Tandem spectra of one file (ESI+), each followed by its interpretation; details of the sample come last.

spec = Spectrum(spectrum_id="S1", precursor_charge="1+", precursor=155.1292, peakList=[(58.0657, 70, "C3H8N+ (loss of C4H7N3)"), (69.0452, 174, "C3H5N2+ (loss of C4H10N2)"), (72.0812, 59, "C4H10N+ (loss of C3H5N3)"), (97.0762, 59, "C5H9N2+ (loss of C2H6N2)"), (98.0476, 133), (109.0762, 56, "C6H9N2+ (loss of CH6N2)"), (110.0715, 999, "C5H8N3+ (loss of C2H7N)"), (111.0919, 81, "C6H11N2+ (loss of CH4N2)"), (112.0871, 88, "C5H10N3+ (loss of C2H5N)"), (114.1028, 139, "C5H12N3+ (loss of C2H3N)"), (138.0665, 64), (139.0689, 56), (139.0744, 104), (155.1294, 148, "precursor")])
Annotation: The ion is C7H15N4+. Confidence 1.00. Retention 8.1 min.

spec = Spectrum(spectrum_id="S2", precursor_charge="1+", precursor=407.3375, peakList=[(53.8977, 29), (57.0704, 40, "C4H9+"), (58.9195, 33), (72.0814, 56), (89.0599, 999), (90.9767, 129), (94.8882, 37), (101.9148, 35), (133.0862, 500), (151.0970, 67, "C6H15O4+"), (195.1228, 231, "C8H19O5+"), (239.1491, 227, "C10H23O6+"), (334.3119, 61)])
Annotation: [M+H]+ of C22H46O6. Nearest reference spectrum Laureth-5, C(CCCCCCCCCC)COCCOCCOCCOCCOCCO; the fit is partial, so an isomer is as likely. The spectrum does not place double bonds or branches. Retention 5.8 min.

spec = Spectrum(spectrum_id="S3", precursor_charge="1+", precursor=572.4381, peakList=[(57.0704, 210, "C4H9+"), (71.0859, 238, "C5H11+"), (85.1014, 231, "C6H13+"), (89.0599, 999, "C4H9O2+"), (90.0631, 89), (91.8914, 107), (117.0910, 84, "C6H13O2+"), (133.0861, 458, "C6H13O3+"), (177.1125, 136, "C8H17O4+"), (216.0461, 75), (294.1314, 82), (331.6631, 74), (374.1452, 72), (549.7114, 96)])
Annotation: C28H62NO10+; most likely C28H58O10 as [M+NH4]+. No structure assigned. Confidence 0.94. Retention 5.2 min.
Candidates for C28H58O10 [M+NH4]+, with the chance of each: CCCCCCCCCCOCCOCCOCCOCCOCCOCCOCCOCCOCCO, p=0.53; CC(C)CCCCCCCOCCOCCOCCOCCOCCOCCOCCOCCOCCO, p=0.04; other, p=0.43

spec = Spectrum(spectrum_id="S4", precursor_charge="1+", precursor=286.2383, peakList=[(69.0703, 428, "C5H9+"), (81.0701, 156, "C6H9+"), (83.0858, 315, "C6H11+"), (95.0856, 420, "C7H11+"), (109.1014, 999, "C8H13+"), (121.1014, 150, "C9H13+"), (123.1170, 616, "C9H15+"), (127.1118, 271, "C8H15O+"), (135.1169, 161, "C10H15+"), (137.1327, 430, "C10H17+"), (149.1327, 156, "C11H17+"), (191.1796, 196, "C14H23+ (loss of C2H9NO3)"), (233.2269, 244), (269.2478, 481)])
Annotation: C16H32NO3+; most likely C16H28O3 as [M+NH4]+. No structure assigned. Confidence 0.96. Retention 5.5 min.

spec = Spectrum(spectrum_id="S5", precursor_charge="1+", precursor=237.1853, peakList=[(58.0657, 92), (59.0496, 455, "C3H7O+"), (90.9768, 291), (105.0337, 999, "C7H5O+"), (109.1015, 101, "C8H13+"), (121.1014, 119, "C9H13+"), (123.0806, 175, "C8H11O+"), (135.0442, 105), (137.0965, 93, "C9H13O+"), (149.0601, 235), (151.1121, 97, "C10H15O+ (loss of C5H10O)"), (161.1327, 112, "C12H17+ (loss of C3H8O2)"), (163.0756, 990), (237.1850, 232, "precursor")])
Annotation: C15H25O2+; most likely C15H24O2 as [M+H]+. No structure assigned. Confidence 0.98. Retention 4.4 min.

spec = Spectrum(spectrum_id="S6", precursor_charge="1+", precursor=536.5035, peakList=[(57.0704, 54, "C4H9+"), (67.0547, 64, "C5H7+"), (81.0701, 82, "C6H9+"), (95.0854, 106, "C7H11+"), (109.1013, 67, "C8H13+"), (252.2687, 278, "C17H34N+"), (253.2724, 85), (262.2533, 748, "C18H32N+"), (263.2567, 140), (264.2691, 999, "C18H34N+"), (265.2726, 262), (280.2628, 114, "C18H34NO+"), (282.2797, 122, "C18H36NO+"), (523.1147, 53)])
Annotation: Level 3: Cer 34:2;O2 | C34H65NO3 | [M+H]+. Retention 7.2 min.

spec = Spectrum(spectrum_id="S7", precursor_charge="1+", precursor=739.5348, peakList=[(57.0341, 149, "C3H5O+"), (59.0497, 999, "C3H7O+"), (73.0288, 95, "C3H5O2+"), (85.0287, 65, "C4H5O2+"), (87.0443, 163, "C4H7O2+"), (89.0598, 299), (103.0753, 88, "C5H11O2+"), (115.0755, 65, "C6H11O2+"), (117.0911, 171, "C6H13O2+"), (133.0860, 88), (145.8904, 60), (231.0222, 66), (233.1752, 81, "C12H25O4+"), (305.7827, 62)])
Annotation: The ion is C40H76NaO10+. Another ion of the same compound would help confirm this. Confidence 0.91. Retention 7.5 min.

spec = Spectrum(spectrum_id="S8", precursor_charge="1+", precursor=400.3790, peakList=[(57.0704, 54, "C4H9+"), (71.0859, 24), (91.8906, 35), (95.0856, 27), (123.1167, 22), (128.9536, 48), (311.2948, 999, "C20H39O2+ (loss of C4H11NO)"), (312.2984, 208), (313.3030, 21), (400.3787, 264, "precursor")])
Annotation: The ion is C24H50NO3+. Confidence 0.98. Retention 6.0 min.
Candidates for C24H50NO3 [M]+, with the chance of each: 2-hydroxyethyl-dimethyl-(2-octadecanoyloxyethyl)azanium, CCCCCCCCCCCCCCCCCC(=O)OCC[N+](C)(C)CCO, p=0.42; other, p=0.58

spec = Spectrum(spectrum_id="S9", precursor_charge="1+", precursor=313.1436, peakList=[(91.0544, 209, "C7H7+"), (105.0337, 110, "C7H5O+"), (149.0236, 120, "C8H5O3+"), (149.0600, 999, "C9H9O2+")])
Annotation: C19H21O4+; most likely C19H20O4 as [M+H]+. No structure assigned. Confidence 0.75. Retention 5.6 min.

spec = Spectrum(spectrum_id="S10", precursor_charge="1+", precursor=328.2850, peakList=[(57.0704, 192, "C4H9+"), (60.0449, 157, "C2H6NO+"), (69.0703, 298, "C5H9+"), (81.0702, 262, "C6H9+"), (83.0858, 348, "C6H11+"), (95.0856, 183, "C7H11+"), (97.1013, 225, "C7H13+"), (109.1016, 154, "C8H13+"), (121.1013, 164, "C9H13+"), (135.1169, 153, "C10H15+"), (247.2420, 184, "C18H31+ (loss of CH7NO3)"), (265.2531, 195, "C18H33O+ (loss of CH5NO2)"), (282.2796, 999, "C18H36NO+ (loss of CH2O2)"), (283.2829, 192)])
Annotation: The ion is C19H38NO3+. Confidence 1.00. Retention 5.9 min.

spec = Spectrum(spectrum_id="S11", precursor_charge="1+", precursor=308.2073, peakList=[(55.0548, 229, "C4H7+"), (63.0082, 149, "CH3O3+"), (73.0652, 400, "C4H9O+"), (89.0599, 48, "C4H9O2+"), (90.9768, 96), (117.0548, 999, "C5H9O3+"), (118.0581, 48), (141.0913, 22), (151.0969, 36), (179.0553, 294, "C6H11O6+")])
Annotation: C14H30NO6+; most likely C14H26O6 as [M+NH4]+. No structure assigned. Confidence 0.98. Retention 5.4 min.
Candidates for C14H26O6 [M+NH4]+, with the chance of each: CC(OC(=O)OC(C)(C)C)C(C)OC(=O)OC(C)(C)C, p=0.11; CC(C)(C)OC(=O)OCCCCOC(=O)OC(C)(C)C (in silico), p=0.08; butan-2-yl 3-butan-2-yloxycarbonyloxybutan-2-yl carbonate, CCC(C)OC(=O)OC(C)C(C)OC(=O)OC(C)CC, p=0.04; other, p=0.77

spec = Spectrum(spectrum_id="S12", precursor_charge="1+", precursor=346.1651, peakList=[(50.9273, 54), (51.9672, 63), (76.8716, 69), (105.0338, 254, "C7H5O+"), (149.0600, 999, "C9H9O2+"), (150.0634, 161), (162.0700, 81), (163.0751, 93, "C10H11O2+"), (164.0796, 109), (165.0547, 90, "C9H9O3+"), (223.9381, 82), (307.2847, 80)])
Annotation: C19H24NO5+; most likely C19H20O5 as [M+NH4]+. No structure assigned. Confidence 0.92. Retention 8.8 min.
Candidates for C19H20O5 [M+NH4]+, with the chance of each: 3-(2-benzoyloxyethoxy)propyl benzoate, O=C(OCCCOCCOC(=O)c1ccccc1)c1ccccc1, p=0.29; 2-(2-benzoyloxypropoxy)ethyl benzoate, CC(COCCOC(=O)c1ccccc1)OC(=O)c1ccccc1, p=0.20; 2-(1-benzoyloxypropan-2-yloxy)ethyl benzoate, CC(COC(=O)c1ccccc1)OCCOC(=O)c1ccccc1, p=0.06; other, p=0.45

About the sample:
Acquired on: Q Exactive
Run type: blank
Method: C18 positive mode DDA Q Exactive
Data set: Maternal Infant Mouse Antibiotics
Repository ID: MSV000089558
